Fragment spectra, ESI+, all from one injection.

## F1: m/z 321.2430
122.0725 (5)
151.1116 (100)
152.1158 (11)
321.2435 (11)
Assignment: The ion is C20H33O3+. Retention time: 6.7 min.
Peak assignments: 151.1116: C10H15O+; 321.2435: C20H33O3+ (precursor)

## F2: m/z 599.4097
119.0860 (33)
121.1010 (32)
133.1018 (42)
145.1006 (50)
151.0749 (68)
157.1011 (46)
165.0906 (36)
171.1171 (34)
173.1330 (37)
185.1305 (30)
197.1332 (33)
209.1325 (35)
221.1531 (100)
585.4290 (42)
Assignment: The ion is C40H55O4+. Retention time: 6.8 min.
Peak assignments: 119.0860: C9H11+; 121.1010: C9H13+; 133.1018: C10H13+; 145.1006: C11H13+; 151.0749: C9H11O2+; 157.1011: C12H13+; 165.0906: C10H13O2+; 171.1171: C13H15+; 173.1330: C13H17+; 197.1332: C15H17+; 209.1325: C16H17+; 221.1531: C14H21O2+

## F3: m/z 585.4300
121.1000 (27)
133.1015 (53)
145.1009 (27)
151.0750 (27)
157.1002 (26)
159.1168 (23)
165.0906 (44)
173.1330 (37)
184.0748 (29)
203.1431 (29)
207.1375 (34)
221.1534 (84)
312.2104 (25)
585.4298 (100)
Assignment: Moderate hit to Antheraxanthin, CC(C=CC=C(C)C=CC1=C(C)CC(O)CC1(C)C)=CC=CC=C(C)C=CC=C(C)C=CC12OC1(C)CC(O)CC2(C)C; C40H56O3 as [M+H]+. The formula is firmer than the structure. Retention time: 6.8 min.
Peak assignments: 133.1015: C10H13+; 145.1009: C11H13+; 157.1002: C12H13+; 159.1168: C12H15+; 165.0906: C10H13O2+; 173.1330: C13H17+; 203.1431: C14H19O+; 221.1534: C14H21O2+; 585.4298: C40H57O3+ (precursor)

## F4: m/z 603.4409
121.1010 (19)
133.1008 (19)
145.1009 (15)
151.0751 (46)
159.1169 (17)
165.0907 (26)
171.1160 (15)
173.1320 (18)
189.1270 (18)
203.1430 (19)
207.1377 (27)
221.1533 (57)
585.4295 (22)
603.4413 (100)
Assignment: Ion formula probably C40H59O4+. Retention time: 6.8 min.
Peak assignments: 121.1010: C9H13+; 133.1008: C10H13+; 145.1009: C11H13+; 151.0751: C9H11O2+; 159.1169: C12H15+; 165.0907: C10H13O2+; 171.1160: C13H15+; 173.1320: C13H17+; 189.1270: C13H17O+; 203.1430: C14H19O+; 207.1377: C13H19O2+; 221.1533: C14H21O2+; 585.4295: C40H57O3+ loss of H2O; 603.4413: C40H59O4+ (precursor)

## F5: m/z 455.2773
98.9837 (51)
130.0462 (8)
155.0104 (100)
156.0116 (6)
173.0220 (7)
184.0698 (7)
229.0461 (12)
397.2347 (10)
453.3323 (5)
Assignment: C21H44O8P+; most likely C21H43O8P as [M+H]+. No structure assigned. Class: Glycerophospholipids. Retention time: 7.1 min.
Peak assignments: 98.9837: H4O4P+; 155.0104: C3H8O5P+; 229.0461: C6H14O7P+; 397.2347: C18H38O7P+ loss of C3H6O

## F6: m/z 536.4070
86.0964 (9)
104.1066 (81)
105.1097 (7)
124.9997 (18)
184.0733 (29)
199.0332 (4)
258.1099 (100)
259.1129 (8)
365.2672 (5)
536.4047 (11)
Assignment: C28H59NO6P+; most likely C28H58NO6P as [M+H]+. No structure assigned. Retention time: 7.3 min.
Peak assignments: 86.0964: C5H12N+; 104.1066: C5H14NO+; 124.9997: C2H6O4P+; 184.0733: C5H15NO4P+; 258.1099: C8H21NO6P+; 536.4047: C28H59NO6P+ (precursor)
Ranked candidates for C28H58NO6P [M+H]+: CC(=CCOCC(O)COP(=O)([O-])OCC[N+](C)(C)C)CCCC(C)CCCC(C)CCCC(C)C (in silico) (0.17); something else (0.83)

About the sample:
Organism or sample type: Kyphosus
MS platform: maXis
Run details: method: polar C18, ESI positive, DDA, maXis HD; gut section: hindgut 3; extract: 50% MeOH/H2O; material: gut digesta
Study: Fishgut Samples from Kona June 2019
MassIVE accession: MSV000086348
